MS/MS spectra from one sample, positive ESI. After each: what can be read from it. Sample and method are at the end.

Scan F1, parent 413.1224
top: 303.065 [C19H11O4+], 363.086 [C21H15O6+]
mid: 207.065 [C11H11O4+], 247.075 [C17H11O2+], 275.070 [C18H11O3+], 307.096, 331.060 [C20H11O5+], 335.091 [C20H15O5+], 381.096 [C21H17O7+]
low: 175.039 [C10H7O3+], 203.070, 277.086, 353.102, 395.112 [C22H19O7+]
Call: The ion is C22H21O8+. It comes off at 4.9 min.

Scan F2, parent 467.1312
top: 198.029 [C10H7NaO3+•], 379.151 [C21H24NaO5+], 435.105 [C22H20NaO8+]
high: 391.115 [C21H20NaO6+], 423.141 [C22H24NaO7+], 467.131 [C23H24NaO9+ (precursor)]
mid: 257.042 [C12H10NaO5+], 272.065, 313.068 [C15H14NaO6+], 347.125 [C20H20NaO4+], 403.078
low: 229.047 [C11H10NaO4+], 271.057, 439.136 [C22H24NaO8+]
Call: Likely formula C23H24O9 ([M+Na]+, ion C23H24NaO9+). It comes off at 4.8 min.

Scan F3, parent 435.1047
top: 229.047 [C11H10NaO4+]
high: 391.115 [C21H20NaO6+]
mid: 247.057 [C11H12NaO5+], 435.105 [C22H20NaO8+ (precursor)]
Call: The ion is C22H20NaO8+. It comes off at 4.8 min.

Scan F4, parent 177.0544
top: 149.060 [C9H9O2+]
high: 93.070 [C7H9+], 121.065 [C8H9O+], 177.054 [C10H9O3+ (precursor)]
mid: 91.055 [C7H7+], 95.050 [C6H7O+], 128.951
low: 103.054, 105.070 [C8H9+]
Call: The ion is C10H9O3+. Class: Benzofurans. It comes off at 4.8 min.

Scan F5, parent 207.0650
top: 147.044 [C9H7O2+], 175.039 [C10H7O3+], 193.049 [C10H9O4+]
mid: 91.055 [C7H7+], 119.049 [C8H7O+], 165.054 [C9H9O3+], 207.065 [C11H11O4+ (precursor)]
low: 179.070
Call: The ion is C11H11O4+. It comes off at 4.8 min.

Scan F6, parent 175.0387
top: 147.044 [C9H7O2+]
high: 91.055 [C7H7+], 119.049 [C8H7O+], 165.055
mid: 175.039 [C10H7O3+ (precursor)]
Call: The ion is C10H7O3+. It comes off at 5.0 min.

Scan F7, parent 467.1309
top: 467.131 [C23H24NaO9+ (precursor)]
high: 435.105 [C22H20NaO8+]
mid: 391.115 [C21H20NaO6+]
low: 191.034, 223.060 [C11H11O5+], 231.026 [C10H8NaO5+], 244.070, 245.041, 245.078, 261.074, 379.151, 403.079, 423.141 [C22H24NaO7+]
Call: Likely formula C23H24O9 ([M+Na]+, ion C23H24NaO9+). It comes off at 4.9 min.

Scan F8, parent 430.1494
top: 207.065 [C11H11O4+]
high: 175.039 [C10H7O3+], 193.049 [C10H9O4+]
mid: 147.044 [C9H7O2+], 303.065 [C19H11O4+], 335.091 [C20H15O5+], 363.086 [C21H15O6+]
low: 165.054 [C9H9O3+], 275.070, 331.060 [C20H11O5+], 381.096 [C21H17O7+], 395.111
Call: The ion is C22H24NO8+. It comes off at 5.0 min.

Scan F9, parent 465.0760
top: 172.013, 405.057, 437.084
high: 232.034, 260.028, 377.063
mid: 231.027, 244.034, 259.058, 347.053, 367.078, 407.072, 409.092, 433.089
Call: No annotation. It comes off at 4.9 min.

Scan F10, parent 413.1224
top: 207.065 [C11H11O4+]
high: 147.044 [C9H7O2+], 175.039 [C10H7O3+], 193.049 [C10H9O4+], 303.065 [C19H11O4+], 363.086 [C21H15O6+]
mid: 165.055 [C9H9O3+], 191.034 [C10H7O4+], 247.075 [C17H11O2+], 275.070 [C18H11O3+], 307.096 [C19H15O4+], 331.059 [C20H11O5+], 335.091 [C20H15O5+], 381.096 [C21H17O7+]
Call: Tentative composition C22H21O8+. It comes off at 5.0 min.

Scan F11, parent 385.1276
top: 147.044 [C9H7O2+], 325.106 [C19H17O5+]
high: 119.049 [C8H7O+], 165.055 [C9H9O3+], 175.039 [C10H7O3+], 207.065 [C11H11O4+], 265.085 [C17H13O3+], 293.080 [C18H13O4+], 297.112 [C18H17O4+], 353.101
mid: 193.049 [C10H9O4+], 237.091 [C16H13O2+], 275.070 [C18H11O3+], 321.075 [C19H13O5+]
Call: The ion is C21H21O7+. It comes off at 4.9 min.

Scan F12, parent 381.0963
top: 303.065 [C19H11O4+], 363.086 [C21H15O6+]
high: 275.070 [C18H11O3+]
mid: 175.039 [C10H7O3+], 219.080 [C16H11O+], 247.075 [C17H11O2+], 307.096, 321.076 [C19H13O5+], 331.060 [C20H11O5+], 335.091 [C20H15O5+], 353.101, 381.094 [C21H17O7+ (precursor)]
low: 191.085, 293.081 [C18H13O4+]
Call: Tentative composition C21H17O7+. It comes off at 4.9 min.

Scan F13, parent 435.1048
top: 229.047 [C11H10NaO4+], 391.115 [C21H20NaO6+], 435.105 [C22H20NaO8+ (precursor)]
mid: 198.029, 394.135, 403.077, 407.109
low: 230.055, 247.058
Call: The ion is C22H20NaO8+. It comes off at 4.8 min.

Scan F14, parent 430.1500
top: 207.065 [C11H11O4+]
high: 175.039 [C10H7O3+], 193.049 [C10H9O4+], 335.091 [C20H15O5+], 363.086 [C21H15O6+]
mid: 147.044 [C9H7O2+], 275.070, 303.065 [C19H11O4+], 307.096 [C19H15O4+], 331.060 [C20H11O5+], 337.107 [C20H17O5+], 367.117 [C21H19O6+], 381.096 [C21H17O7+], 395.112 [C22H19O7+]
Call: The ion is C22H24NO8+. It comes off at 4.9 min.

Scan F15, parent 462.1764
top: 395.112 [C22H19O7+]
mid: 175.039 [C10H7O3+], 207.065 [C11H11O4+], 275.070, 303.065, 307.096, 317.080 [C20H13O4+], 335.091 [C20H15O5+], 363.086 [C21H15O6+]
low: 193.050 [C10H9O4+], 291.102, 319.096, 323.126, 367.118
Call: Likely formula C23H24O9 ([M+NH4]+, ion C23H28NO9+). It comes off at 4.8 min.

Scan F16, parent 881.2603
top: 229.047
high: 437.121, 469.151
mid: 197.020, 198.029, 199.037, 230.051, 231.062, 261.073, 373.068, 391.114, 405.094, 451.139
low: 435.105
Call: Unknown. It comes off at 4.8 min.

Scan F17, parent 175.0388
top: 147.044 [C9H7O2+]
high: 91.055 [C7H7+], 119.049 [C8H7O+], 165.055
mid: 175.039 [C10H7O3+ (precursor)]
Call: The ion is C10H7O3+. It comes off at 4.9 min.

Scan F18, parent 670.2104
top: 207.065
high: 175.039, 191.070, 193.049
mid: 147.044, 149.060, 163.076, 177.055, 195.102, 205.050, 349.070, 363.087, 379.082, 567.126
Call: Unassigned. It comes off at 4.8 min.

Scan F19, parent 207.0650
top: 147.044 [C9H7O2+], 175.039 [C10H7O3+], 193.049 [C10H9O4+]
high: 165.054 [C9H9O3+], 207.065 [C11H11O4+ (precursor)]
mid: 91.055 [C7H7+], 119.049 [C8H7O+]
low: 129.033, 179.070 [C10H11O3+]
Call: The ion is C11H11O4+. It comes off at 4.8 min.

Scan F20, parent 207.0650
top: 147.044 [C9H7O2+], 175.039 [C10H7O3+], 193.049 [C10H9O4+]
high: 165.054 [C9H9O3+]
mid: 91.055 [C7H7+], 119.049 [C8H7O+], 207.065 [C11H11O4+ (precursor)]
low: 179.070
Call: The ion is C11H11O4+. It comes off at 4.9 min.

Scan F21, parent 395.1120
top: 275.070 [C18H11O3+], 303.065 [C19H11O4+], 335.091 [C20H15O5+], 363.086 [C21H15O6+]
high: 189.054 [C11H9O3+], 191.070 [C11H11O3+], 203.070 [C12H11O3+], 247.075 [C17H11O2+], 307.096 [C19H15O4+], 331.060 [C20H11O5+], 395.111 [C22H19O7+ (precursor)]
mid: 159.044 [C10H7O2+], 219.080 [C16H11O+], 381.096 [C21H17O7+]
Call: The ion is C22H19O7+. It comes off at 5.0 min.

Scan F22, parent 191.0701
top: 159.044 [C10H7O2+], 191.070 [C11H11O3+ (precursor)]
mid: 95.050 [C6H7O+], 103.055 [C8H7+], 119.086 [C9H11+], 131.049 [C9H7O+]
low: 79.055 [C6H7+], 132.057, 149.060 [C9H9O2+]
Call: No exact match. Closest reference: Sinapyl alcohol, COc1cc(C=CCO)cc(OC)c1O ([M+H-H2O]+ 193.0859), shifted by -2.0157 (-H2). Ion formula C11H11O3+. The formula is firmer than the structure. Co-elutes with F21, which gives this ion as a fragment: possibly formed in the source. It comes off at 5.0 min.

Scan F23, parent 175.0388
top: 147.044 [C9H7O2+]
high: 91.055 [C7H7+], 119.049 [C8H7O+], 165.054
mid: 175.039 [C10H7O3+ (precursor)]
Call: The ion is C10H7O3+. It comes off at 4.8 min.

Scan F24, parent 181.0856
top: 93.070 [C7H9+], 121.065 [C8H9O+]
high: 149.060 [C9H9O2+]
mid: 91.055 [C7H7+], 116.972
low: 95.049 [C6H7O+]
Call: The ion is C10H13O3+. It comes off at 5.0 min.

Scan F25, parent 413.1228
top: 303.065 [C19H11O4+], 363.086 [C21H15O6+]
high: 275.070 [C18H11O3+]
mid: 147.044 [C9H7O2+], 175.039 [C10H7O3+], 189.055 [C11H9O3+], 193.050 [C10H9O4+], 207.065 [C11H11O4+], 247.075 [C17H11O2+], 307.096 [C19H15O4+], 321.075 [C19H13O5+], 331.060 [C20H11O5+], 335.091 [C20H15O5+], 381.096 [C21H17O7+]
Call: The ion is C22H21O8+. It comes off at 4.8 min.

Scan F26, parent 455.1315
top: 247.057 [C11H12NaO5+]
high: 231.063 [C11H12NaO4+]
mid: 199.037 [C10H8NaO3+], 203.068 [C10H12NaO3+], 215.031 [C10H8NaO4+], 217.047 [C10H10NaO4+], 229.047 [C11H10NaO4+], 249.073 [C11H14NaO5+], 423.103, 455.132 [C22H24NaO9+ (precursor)]
low: 213.052, 437.121 [C22H22NaO8+]
Call: Likely formula C22H24O9 ([M+Na]+, ion C22H24NaO9+). It comes off at 4.9 min.

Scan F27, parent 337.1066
top: 277.086 [C18H13O3+], 309.112 [C19H17O4+]
high: 221.096 [C16H13O+], 249.091 [C17H13O2+], 305.080 [C19H13O4+], 337.106 [C20H17O5+ (precursor)]
mid: 179.085 [C14H11+], 181.101 [C14H13+], 193.101 [C15H13+], 209.096 [C15H13O+], 231.080, 233.096 [C17H13O+], 259.076 [C18H11O2+], 291.102 [C19H15O3+]
Call: Tentative composition C20H17O5+. It comes off at 4.9 min.

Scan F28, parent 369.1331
top: 267.101 [C17H15O3+], 309.111 [C19H17O4+], 337.107 [C20H17O5+]
mid: 221.096 [C16H13O+], 235.075 [C16H11O2+], 249.091 [C17H13O2+], 277.086 [C18H13O3+], 281.116, 291.099, 305.080 [C19H13O4+]
low: 179.085, 193.101 [C15H13+], 207.080, 295.095
Call: The ion is C21H21O6+. It comes off at 5.0 min.

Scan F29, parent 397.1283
top: 191.070 [C11H11O3+]
high: 159.044 [C10H7O2+]
mid: 189.055 [C11H9O3+], 190.062, 365.102 [C21H17O6+], 397.128 [C22H21O7+ (precursor)]
low: 131.049, 175.039
Call: The ion is C22H21O7+. It comes off at 4.8 min.

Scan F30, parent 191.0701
top: 159.044 [C10H7O2+], 191.070 [C11H11O3+ (precursor)]
mid: 119.086 [C9H11+], 131.049 [C9H7O+]
low: 95.050 [C6H7O+], 103.055 [C8H7+], 132.057
Call: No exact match. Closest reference: Sinapyl alcohol, COc1cc(C=CCO)cc(OC)c1O ([M+H-H2O]+ 193.0859), shifted by -2.0157 (-H2). Ion formula C11H11O3+. The formula is firmer than the structure. It comes off at 4.9 min.

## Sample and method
Species: Stachytarpheta cayennensis
Acquired on: Q Exactive
Method: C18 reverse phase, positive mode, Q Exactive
Material: plant
Latitude and longitude as deposited: 21.64 N, 158.06 W
Extract: methanol-water (4:1)
Dataset: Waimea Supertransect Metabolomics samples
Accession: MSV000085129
